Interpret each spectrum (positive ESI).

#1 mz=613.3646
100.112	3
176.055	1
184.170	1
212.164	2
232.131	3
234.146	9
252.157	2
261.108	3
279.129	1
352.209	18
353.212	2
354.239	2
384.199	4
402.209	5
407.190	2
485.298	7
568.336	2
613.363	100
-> No annotation. Elutes at 340 s.

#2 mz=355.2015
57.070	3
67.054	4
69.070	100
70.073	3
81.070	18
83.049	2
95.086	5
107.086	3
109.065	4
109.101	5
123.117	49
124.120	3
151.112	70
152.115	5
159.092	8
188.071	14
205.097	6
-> Ion formula C21H27N2O3+; adduct and structure open. (p = 0.99). Elutes at 341 s.
Assigned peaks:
- m/z 69.070 C5H9+
- m/z 81.070 C6H9+
- m/z 95.086 C7H11+
- m/z 109.101 C8H13+
- m/z 123.117 C9H15+
- m/z 151.112 C10H15O+
- m/z 159.092 C10H11N2+
- m/z 188.071 C11H10NO2+
- m/z 205.097 C11H13N2O2+

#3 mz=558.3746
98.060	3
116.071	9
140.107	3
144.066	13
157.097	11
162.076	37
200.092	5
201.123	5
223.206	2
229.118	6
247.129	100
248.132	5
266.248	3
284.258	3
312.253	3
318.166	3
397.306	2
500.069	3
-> Ion C28H52N3O8+, likely [M+H]+ of C28H51N3O8; structure open. (p = 0.98). Elutes at 341 s.
Assigned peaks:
- m/z 116.071 C5H10NO2+
- m/z 144.066 C6H10NO3+
- m/z 157.097 C7H13N2O2+
- m/z 162.076 C6H12NO4+
- m/z 200.092 C9H14NO4+
- m/z 201.123 C9H17N2O3+
- m/z 229.118 C10H17N2O4+
- m/z 247.129 C10H19N2O5+

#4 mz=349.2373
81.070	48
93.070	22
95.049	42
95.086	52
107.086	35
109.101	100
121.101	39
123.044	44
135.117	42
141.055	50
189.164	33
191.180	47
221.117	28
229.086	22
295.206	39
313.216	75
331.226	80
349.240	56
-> Unassigned. Elutes at 343 s.

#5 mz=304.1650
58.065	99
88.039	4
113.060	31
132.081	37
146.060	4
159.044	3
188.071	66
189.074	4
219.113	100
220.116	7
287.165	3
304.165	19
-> Ion C16H22N3O3+, likely [M+H]+ of C16H21N3O3; structure open. (p = 0.98). Elutes at 347 s.
Assigned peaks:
- m/z 58.065 C3H8N+
- m/z 88.039 C3H6NO2+
- m/z 113.060 C6H9O2+
- m/z 132.081 C9H10N+
- m/z 146.060 C9H8NO+
- m/z 188.071 C11H10NO2+
- m/z 219.113 C12H15N2O2+ (loss of C4H7NO)
- m/z 304.165 C16H22N3O3+ precursor

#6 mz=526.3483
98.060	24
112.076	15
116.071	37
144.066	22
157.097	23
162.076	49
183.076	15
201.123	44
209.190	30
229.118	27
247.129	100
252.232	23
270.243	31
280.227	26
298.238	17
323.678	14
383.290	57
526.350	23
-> Ion formula C27H48N3O7+; adduct and structure open. (p = 0.91). Elutes at 348 s.
Assigned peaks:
- m/z 98.060 C5H8NO+
- m/z 112.076 C6H10NO+
- m/z 116.071 C5H10NO2+
- m/z 144.066 C6H10NO3+
- m/z 157.097 C7H13N2O2+
- m/z 162.076 C6H12NO4+
- m/z 183.076 C8H11N2O3+
- m/z 201.123 C9H17N2O3+
- m/z 209.190 C14H25O+
- m/z 229.118 C10H17N2O4+
- m/z 247.129 C10H19N2O5+
- m/z 252.232 C16H30NO+
- m/z 270.243 C16H32NO2+
- m/z 280.227 C17H30NO2+
- m/z 298.238 C17H32NO3+
- m/z 383.290 C21H39N2O4+
- m/z 526.350 C27H48N3O7+ precursor

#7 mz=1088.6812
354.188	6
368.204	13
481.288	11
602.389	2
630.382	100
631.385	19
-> Unknown. Elutes at 348 s.

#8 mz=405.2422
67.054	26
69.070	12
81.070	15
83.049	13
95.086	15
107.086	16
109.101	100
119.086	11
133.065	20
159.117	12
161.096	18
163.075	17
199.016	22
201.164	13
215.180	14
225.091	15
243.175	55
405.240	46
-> Best ion formula, uncertain: C27H33O3+. (p = 0.63). Elutes at 349 s.
Assigned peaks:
- m/z 67.054 C5H7+
- m/z 69.070 C5H9+
- m/z 81.070 C6H9+
- m/z 83.049 C5H7O+
- m/z 95.086 C7H11+
- m/z 107.086 C8H11+
- m/z 109.101 C8H13+
- m/z 119.086 C9H11+
- m/z 133.065 C9H9O+
- m/z 159.117 C12H15+
- m/z 161.096 C11H13O+
- m/z 163.075 C10H11O2+
- m/z 201.164 C15H21+
- m/z 215.180 C16H23+
- m/z 225.091 C15H13O2+
- m/z 243.175 C17H23O+
- m/z 405.240 C27H33O3+ precursor

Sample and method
Source: Alternaria
Instrument: Q Exactive
This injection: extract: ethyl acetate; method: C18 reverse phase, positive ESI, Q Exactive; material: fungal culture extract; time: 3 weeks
Project: Chemical and Genetic Fungal Diversity
Tags: LCMS, ALTERNARIA
Accession: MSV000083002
